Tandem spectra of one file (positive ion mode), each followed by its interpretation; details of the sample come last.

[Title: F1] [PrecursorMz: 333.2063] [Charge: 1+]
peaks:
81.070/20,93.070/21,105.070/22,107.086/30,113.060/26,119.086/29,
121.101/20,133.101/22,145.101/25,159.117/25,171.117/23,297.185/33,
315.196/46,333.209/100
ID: Unassigned. Retention 566 s.

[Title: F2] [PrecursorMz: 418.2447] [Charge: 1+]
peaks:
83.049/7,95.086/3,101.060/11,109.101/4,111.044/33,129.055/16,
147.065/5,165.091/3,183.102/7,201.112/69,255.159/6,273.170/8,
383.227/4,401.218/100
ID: Composition C20H36NO8+; not identified further. Confidence 1.00. Retention 578 s.
Annotated peaks: 83.049 C5H7O+ | 101.060 C5H9O2+ | 111.044 C6H7O2+ | 129.055 C6H9O3+ | 147.065 C6H11O4+ | 183.102 C10H15O3+ | 201.112 C10H17O4+ | 255.159 C14H23O4+ | 273.170 C14H25O5+ | 401.218 C20H33O8+

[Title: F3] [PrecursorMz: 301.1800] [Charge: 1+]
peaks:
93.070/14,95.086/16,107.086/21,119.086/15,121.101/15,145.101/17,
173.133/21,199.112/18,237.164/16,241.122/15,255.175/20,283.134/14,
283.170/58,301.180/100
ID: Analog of 3,8,12,16-tetramethyl-7,18-dioxatricyclo[13.3.0.06,8]octadeca-2,11,15-trien-17-one (CC1=CCCC2(C)OC2CCC(C)=CC2OC(=O)C(C)=C2CC1); mass difference -16.0313, -CH4. So [M+H]+ of C19H24O3. The link is tentative. Retention 539 s.
Annotated peaks: 93.070 C7H9+ | 95.086 C7H11+ | 107.086 C8H11+ | 119.086 C9H11+ | 121.101 C9H13+ | 173.133 C13H17+ | 237.164 C18H21+ | 255.175 C18H23O+ | 283.170 C19H23O2+ | 301.180 C19H25O3+ precursor

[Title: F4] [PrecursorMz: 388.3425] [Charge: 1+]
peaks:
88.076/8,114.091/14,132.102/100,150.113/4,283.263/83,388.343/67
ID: Composition C22H46NO4+; not identified further. Likely class: Fatty Acyls. Confidence 1.00. Retention 594 s.
Annotated peaks: 88.076 C4H10NO+ | 114.091 C6H12NO+ | 132.102 C6H14NO2+ | 283.263 C18H35O2+ | 388.343 C22H46NO4+ precursor

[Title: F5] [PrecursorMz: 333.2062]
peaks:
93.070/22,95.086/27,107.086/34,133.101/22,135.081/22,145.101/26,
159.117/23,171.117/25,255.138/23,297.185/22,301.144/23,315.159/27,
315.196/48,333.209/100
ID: Unassigned. Retention 556 s.

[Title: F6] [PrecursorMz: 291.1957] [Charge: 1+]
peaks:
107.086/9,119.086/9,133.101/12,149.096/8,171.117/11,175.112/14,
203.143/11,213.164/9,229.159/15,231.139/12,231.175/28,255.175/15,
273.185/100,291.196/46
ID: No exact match. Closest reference: parthenolide, C=C1C(=O)OC2C1CCC(C)=CCCC1(C)OC21 ([M+H]+ 249.1485), shifted by +42.0470 (+C3H6). Formula C18H26O3, [M+H]+. The link is tentative. Retention 540 s.
Annotated peaks: 107.086 C8H11+ | 119.086 C9H11+ | 171.117 C13H15+ | 175.112 C12H15O+ | 203.143 C14H19O+ | 213.164 C16H21+ | 231.139 C15H19O2+ | 231.175 C16H23O+ | 255.175 C18H23O+ | 273.185 C18H25O2+ | 291.196 C18H27O3+ precursor

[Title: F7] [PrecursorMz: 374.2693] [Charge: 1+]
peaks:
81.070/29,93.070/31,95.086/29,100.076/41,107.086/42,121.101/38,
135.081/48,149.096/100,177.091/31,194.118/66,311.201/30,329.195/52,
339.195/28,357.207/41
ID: Composition C23H36NO3+; not identified further. Confidence 0.99. Retention 600 s.
Annotated peaks: 81.070 C6H9+ | 93.070 C7H9+ | 95.086 C7H11+ | 100.076 C5H10NO+ | 107.086 C8H11+ | 121.101 C9H13+ | 135.081 C9H11O+ | 149.096 C10H13O+ | 177.091 C11H13O2+ | 194.118 C11H16NO2+ | 311.201 C21H27O2+

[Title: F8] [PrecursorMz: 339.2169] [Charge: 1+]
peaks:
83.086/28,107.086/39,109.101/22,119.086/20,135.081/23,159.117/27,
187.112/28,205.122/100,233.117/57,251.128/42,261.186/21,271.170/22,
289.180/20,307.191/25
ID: C19H31O5+; most likely C19H30O5 as [M+H]+. No structure assigned. Confidence 0.93. Retention 581 s.
Annotated peaks: 83.086 C6H11+ | 107.086 C8H11+ | 109.101 C8H13+ | 119.086 C9H11+ | 135.081 C9H11O+ | 159.117 C12H15+ | 205.122 C13H17O2+ | 251.128 C14H19O4+ | 261.186 C17H25O2+ | 271.170 C18H23O2+ | 289.180 C18H25O3+ | 307.191 C18H27O4+

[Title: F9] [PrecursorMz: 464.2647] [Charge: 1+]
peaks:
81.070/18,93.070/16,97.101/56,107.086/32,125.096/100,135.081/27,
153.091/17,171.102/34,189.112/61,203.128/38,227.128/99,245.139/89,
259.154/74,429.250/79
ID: Composition C25H38NO7+; not identified further. Confidence 0.96. Retention 544 s.
Annotated peaks: 81.070 C6H9+ | 93.070 C7H9+ | 97.101 C7H13+ | 107.086 C8H11+ | 125.096 C8H13O+ | 135.081 C9H11O+ | 153.091 C9H13O2+ | 171.102 C9H15O3+ | 189.112 C9H17O4+ | 203.128 C10H19O4+ | 227.128 C12H19O4+ | 245.139 C12H21O5+ | 259.154 C13H23O5+ | 429.250 C25H35NO5+•

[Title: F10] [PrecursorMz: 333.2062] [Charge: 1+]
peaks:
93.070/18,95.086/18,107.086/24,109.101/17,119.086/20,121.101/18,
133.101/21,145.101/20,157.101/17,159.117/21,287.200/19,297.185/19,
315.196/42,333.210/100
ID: Not annotated. Retention 574 s.

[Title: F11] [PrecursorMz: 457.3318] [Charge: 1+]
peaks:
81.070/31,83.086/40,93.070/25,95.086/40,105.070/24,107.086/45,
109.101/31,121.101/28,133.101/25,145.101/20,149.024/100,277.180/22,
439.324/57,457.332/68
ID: Composition C29H45O4+; not identified further. Confidence 1.00. Retention 576 s.
Annotated peaks: 81.070 C6H9+ | 83.086 C6H11+ | 93.070 C7H9+ | 95.086 C7H11+ | 105.070 C8H9+ | 107.086 C8H11+ | 109.101 C8H13+ | 121.101 C9H13+ | 149.024 C8H5O3+ | 277.180 C17H25O3+ | 457.332 C29H45O4+ precursor

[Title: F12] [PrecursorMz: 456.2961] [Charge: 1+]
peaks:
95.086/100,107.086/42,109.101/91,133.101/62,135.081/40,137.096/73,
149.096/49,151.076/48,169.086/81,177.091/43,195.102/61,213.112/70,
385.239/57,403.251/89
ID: C24H42NO7+; most likely C24H38O7 as [M+NH4]+. No structure assigned. Confidence 0.98. Retention 524 s.
Annotated peaks: 95.086 C7H11+ | 107.086 C8H11+ | 109.101 C8H13+ | 135.081 C9H11O+ | 137.096 C9H13O+ | 149.096 C10H13O+ | 151.076 C9H11O2+ | 169.086 C9H13O3+ | 177.091 C11H13O2+ | 195.102 C11H15O3+ | 213.112 C11H17O4+

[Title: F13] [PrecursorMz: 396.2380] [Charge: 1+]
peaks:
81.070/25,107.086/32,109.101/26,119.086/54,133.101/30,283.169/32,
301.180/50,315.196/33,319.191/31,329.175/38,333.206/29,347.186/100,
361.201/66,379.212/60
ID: Not annotated. Retention 554 s.

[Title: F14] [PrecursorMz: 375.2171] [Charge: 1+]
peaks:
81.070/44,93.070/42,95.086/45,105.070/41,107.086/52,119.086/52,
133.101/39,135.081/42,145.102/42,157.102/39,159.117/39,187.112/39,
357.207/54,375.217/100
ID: Composition C22H31O5+; not identified further. Confidence 1.00. Retention 558 s.
Annotated peaks: 81.070 C6H9+ | 93.070 C7H9+ | 95.086 C7H11+ | 105.070 C8H9+ | 107.086 C8H11+ | 119.086 C9H11+ | 135.081 C9H11O+ | 157.102 C12H13+ | 159.117 C12H15+ | 187.112 C13H15O+ | 357.207 C22H29O4+ | 375.217 C22H31O5+ precursor

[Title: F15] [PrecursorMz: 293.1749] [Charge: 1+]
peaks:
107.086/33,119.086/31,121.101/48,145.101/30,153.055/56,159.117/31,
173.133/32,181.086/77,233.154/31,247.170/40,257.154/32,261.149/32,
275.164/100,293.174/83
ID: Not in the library, but it fragments like parthenolide (C=C1C(=O)OC2C1CCC(C)=CCCC1(C)OC21) offset by +44.0262 = +C2H4O. So [M+H]+ of C17H24O4. The link is tentative. Retention 525 s.
Annotated peaks: 107.086 C8H11+ | 119.086 C9H11+ | 121.101 C9H13+ | 159.117 C12H15+ | 181.086 C10H13O3+ | 233.154 C15H21O2+ | 247.170 C16H23O2+ | 257.154 C17H21O2+ | 275.164 C17H23O3+ | 293.174 C17H25O4+ precursor

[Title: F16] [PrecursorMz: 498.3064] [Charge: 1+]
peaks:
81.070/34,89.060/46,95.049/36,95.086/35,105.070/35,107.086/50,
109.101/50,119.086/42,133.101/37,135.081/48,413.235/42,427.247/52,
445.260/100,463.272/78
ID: C26H44NO8+; most likely C26H40O8 as [M+NH4]+. No structure assigned. Confidence 0.94. Retention 573 s.
Annotated peaks: 81.070 C6H9+ | 89.060 C4H9O2+ | 95.049 C6H7O+ | 95.086 C7H11+ | 105.070 C8H9+ | 107.086 C8H11+ | 109.101 C8H13+ | 119.086 C9H11+ | 135.081 C9H11O+ | 427.247 C26H35O5+ | 445.260 C26H37O6+

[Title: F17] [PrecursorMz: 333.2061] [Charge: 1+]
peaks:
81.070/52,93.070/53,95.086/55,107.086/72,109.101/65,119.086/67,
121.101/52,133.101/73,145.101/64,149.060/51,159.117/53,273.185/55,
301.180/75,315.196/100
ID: Unknown. Retention 594 s.

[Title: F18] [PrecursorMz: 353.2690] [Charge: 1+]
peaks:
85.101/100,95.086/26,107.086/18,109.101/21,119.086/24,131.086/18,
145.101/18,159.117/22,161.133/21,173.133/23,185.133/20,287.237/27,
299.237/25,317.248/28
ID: C21H37O4+; most likely C21H36O4 as [M+H]+. No structure assigned. Confidence 0.85. Retention 584 s.
Annotated peaks: 85.101 C6H13+ | 95.086 C7H11+ | 107.086 C8H11+ | 109.101 C8H13+ | 119.086 C9H11+ | 131.086 C10H11+ | 159.117 C12H15+ | 161.133 C12H17+ | 173.133 C13H17+ | 185.133 C14H17+ | 287.237 C20H31O+ | 299.237 C21H31O+ | 317.248 C21H33O2+

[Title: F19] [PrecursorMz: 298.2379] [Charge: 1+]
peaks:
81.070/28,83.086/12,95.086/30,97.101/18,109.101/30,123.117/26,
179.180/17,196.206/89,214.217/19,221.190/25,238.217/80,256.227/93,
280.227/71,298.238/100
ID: Composition C17H32NO3+; not identified further. Confidence 1.00. Retention 599 s.
Annotated peaks: 81.070 C6H9+ | 83.086 C6H11+ | 95.086 C7H11+ | 97.101 C7H13+ | 109.101 C8H13+ | 123.117 C9H15+ | 179.180 C13H23+ | 196.206 C13H26N+ | 214.217 C13H28NO+ | 221.190 C15H25O+ | 238.217 C15H28NO+ | 256.227 C15H30NO2+ | 280.227 C17H30NO2+ | 298.238 C17H32NO3+ precursor

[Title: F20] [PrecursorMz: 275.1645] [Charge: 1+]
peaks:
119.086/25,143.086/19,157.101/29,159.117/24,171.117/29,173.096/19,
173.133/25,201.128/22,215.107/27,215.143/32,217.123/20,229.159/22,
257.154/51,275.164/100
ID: Composition C17H23O3+; not identified further. Confidence 1.00. Retention 547 s.
Annotated peaks: 119.086 C9H11+ | 143.086 C11H11+ | 157.101 C12H13+ | 159.117 C12H15+ | 171.117 C13H15+ | 173.096 C12H13O+ | 173.133 C13H17+ | 201.128 C14H17O+ | 215.107 C14H15O2+ | 215.143 C15H19O+ | 217.123 C14H17O2+ | 229.159 C16H21O+ | 257.154 C17H21O2+ | 275.164 C17H23O3+ precursor

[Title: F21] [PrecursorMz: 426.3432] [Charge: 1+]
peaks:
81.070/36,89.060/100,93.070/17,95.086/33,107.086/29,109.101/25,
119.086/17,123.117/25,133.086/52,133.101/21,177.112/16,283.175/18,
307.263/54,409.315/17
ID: C21H48NO7+; most likely C21H44O7 as [M+NH4]+. No structure assigned. Likely class: Organooxygen compounds. Confidence 0.91. Retention 595 s.
Ranked candidates for C21H44O7 [M+NH4]+: CCCCCCCCCOCCOCCOCCOCCOCCOCCO 49% | none of these 51%
Annotated peaks: 81.070 C6H9+ | 89.060 C4H9O2+ | 93.070 C7H9+ | 95.086 C7H11+ | 107.086 C8H11+ | 109.101 C8H13+ | 119.086 C9H11+ | 123.117 C9H15+ | 177.112 C8H17O4+ | 283.175 C12H27O7+ | 307.263 C20H35O2+ | 409.315 C21H45O7+

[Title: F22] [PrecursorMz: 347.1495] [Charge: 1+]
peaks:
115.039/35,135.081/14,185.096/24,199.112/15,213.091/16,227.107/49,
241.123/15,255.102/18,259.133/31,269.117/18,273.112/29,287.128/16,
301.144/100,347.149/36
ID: C19H23O6+; most likely C19H22O6 as [M+H]+. No structure assigned. Confidence 0.87. Retention 586 s.
Annotated peaks: 115.039 C5H7O3+ | 135.081 C9H11O+ | 185.096 C13H13O+ | 199.112 C14H15O+ | 213.091 C14H13O2+ | 227.107 C15H15O2+ | 241.123 C16H17O2+ | 255.102 C16H15O3+ | 259.133 C16H19O3+ | 269.117 C17H17O3+ | 273.112 C16H17O4+ | 287.128 C17H19O4+ | 301.144 C18H21O4+ | 347.149 C19H23O6+ precursor

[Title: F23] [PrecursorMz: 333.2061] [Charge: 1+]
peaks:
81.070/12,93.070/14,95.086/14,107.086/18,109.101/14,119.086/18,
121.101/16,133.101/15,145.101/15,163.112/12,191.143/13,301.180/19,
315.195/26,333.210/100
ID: Not annotated. Retention 588 s.

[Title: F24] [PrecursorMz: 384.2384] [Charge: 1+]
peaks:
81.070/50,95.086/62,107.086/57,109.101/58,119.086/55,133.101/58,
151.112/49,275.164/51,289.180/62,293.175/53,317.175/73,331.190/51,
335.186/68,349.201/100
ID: C20H34NO6+; most likely C20H30O6 as [M+NH4]+. No structure assigned. Confidence 0.96. Retention 580 s.
Annotated peaks: 81.070 C6H9+ | 95.086 C7H11+ | 107.086 C8H11+ | 109.101 C8H13+ | 119.086 C9H11+ | 151.112 C10H15O+ | 275.164 C17H23O3+ | 289.180 C18H25O3+ | 293.175 C17H25O4+ | 317.175 C19H25O4+ | 331.190 C20H27O4+ | 335.186 C19H27O5+ | 349.201 C20H29O5+

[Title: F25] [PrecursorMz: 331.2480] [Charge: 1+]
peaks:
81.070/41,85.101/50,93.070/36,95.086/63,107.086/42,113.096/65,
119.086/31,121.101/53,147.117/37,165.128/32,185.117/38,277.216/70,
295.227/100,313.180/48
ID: C18H35O5+; most likely C18H34O5 as [M+H]+. No structure assigned. Confidence 0.93. Retention 536 s.
Annotated peaks: 81.070 C6H9+ | 85.101 C6H13+ | 93.070 C7H9+ | 95.086 C7H11+ | 107.086 C8H11+ | 113.096 C7H13O+ | 119.086 C9H11+ | 121.101 C9H13+ | 147.117 C11H15+ | 165.128 C11H17O+ | 185.117 C10H17O3+ | 277.216 C18H29O2+ | 295.227 C18H31O3+

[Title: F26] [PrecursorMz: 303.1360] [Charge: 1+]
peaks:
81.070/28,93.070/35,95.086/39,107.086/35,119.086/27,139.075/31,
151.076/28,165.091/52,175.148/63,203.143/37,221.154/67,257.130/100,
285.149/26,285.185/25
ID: Composition C15H24ClO4+; not identified further. Another ion of the same compound would help confirm this. Confidence 0.94. Retention 549 s.
Annotated peaks: 81.070 C6H9+ | 93.070 C7H9+ | 95.086 C7H11+ | 107.086 C8H11+ | 119.086 C9H11+ | 139.075 C8H11O2+ | 151.076 C9H11O2+ | 165.091 C10H13O2+ | 175.148 C13H19+ | 203.143 C14H19O+ | 221.154 C14H21O2+ | 257.130 C14H22ClO2+

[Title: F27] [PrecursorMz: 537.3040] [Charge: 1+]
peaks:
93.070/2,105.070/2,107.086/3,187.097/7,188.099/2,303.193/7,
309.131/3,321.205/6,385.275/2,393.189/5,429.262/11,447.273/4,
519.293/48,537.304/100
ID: C27H46NaO9+; most likely C27H46O9 as [M+Na]+. No structure assigned. Confidence 0.97. Retention 570 s.
Annotated peaks: 93.070 C7H9+ | 105.070 C8H9+ | 107.086 C8H11+ | 187.097 C9H15O4+ | 303.193 C17H28NaO3+ | 309.131 C14H22NaO6+ | 321.205 C17H30NaO4+ | 385.275 C25H37O3+ | 393.189 C19H30NaO7+ | 429.262 C24H38NaO5+ | 447.273 C24H40NaO6+ | 519.293 C27H44NaO8+ | 537.304 C27H46NaO9+ precursor

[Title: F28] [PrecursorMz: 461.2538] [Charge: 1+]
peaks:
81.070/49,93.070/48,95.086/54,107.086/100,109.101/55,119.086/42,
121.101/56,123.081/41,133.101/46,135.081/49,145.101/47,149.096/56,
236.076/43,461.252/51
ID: Composition C26H37O7+; not identified further. Confidence 1.00. Retention 585 s.
Annotated peaks: 81.070 C6H9+ | 93.070 C7H9+ | 95.086 C7H11+ | 107.086 C8H11+ | 109.101 C8H13+ | 119.086 C9H11+ | 121.101 C9H13+ | 123.081 C8H11O+ | 135.081 C9H11O+ | 149.096 C10H13O+ | 461.252 C26H37O7+ precursor

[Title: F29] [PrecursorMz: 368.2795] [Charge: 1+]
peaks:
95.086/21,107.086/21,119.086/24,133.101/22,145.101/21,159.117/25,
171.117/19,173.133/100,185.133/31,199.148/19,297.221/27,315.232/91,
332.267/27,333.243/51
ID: C21H38NO4+; most likely C21H34O4 as [M+NH4]+. No structure assigned. Confidence 0.96. Retention 601 s.
Annotated peaks: 95.086 C7H11+ | 107.086 C8H11+ | 119.086 C9H11+ | 159.117 C12H15+ | 171.117 C13H15+ | 173.133 C13H17+ | 185.133 C14H17+ | 199.148 C15H19+ | 297.221 C21H29O+ | 315.232 C21H31O2+ | 333.243 C21H33O3+

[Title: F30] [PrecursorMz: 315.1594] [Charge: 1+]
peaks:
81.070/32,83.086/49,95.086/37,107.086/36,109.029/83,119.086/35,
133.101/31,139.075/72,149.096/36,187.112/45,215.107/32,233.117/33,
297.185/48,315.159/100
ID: Composition C19H23O4+; not identified further. Confidence 1.00. Retention 568 s.
Annotated peaks: 81.070 C6H9+ | 83.086 C6H11+ | 95.086 C7H11+ | 107.086 C8H11+ | 109.029 C6H5O2+ | 119.086 C9H11+ | 139.075 C8H11O2+ | 149.096 C10H13O+ | 187.112 C13H15O+ | 215.107 C14H15O2+ | 233.117 C14H17O3+ | 315.159 C19H23O4+ precursor

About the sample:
Source given for the study: Ocean Environmental Samples
MS platform: Q Exactive
Sample metadata: method: Q Exactive
Data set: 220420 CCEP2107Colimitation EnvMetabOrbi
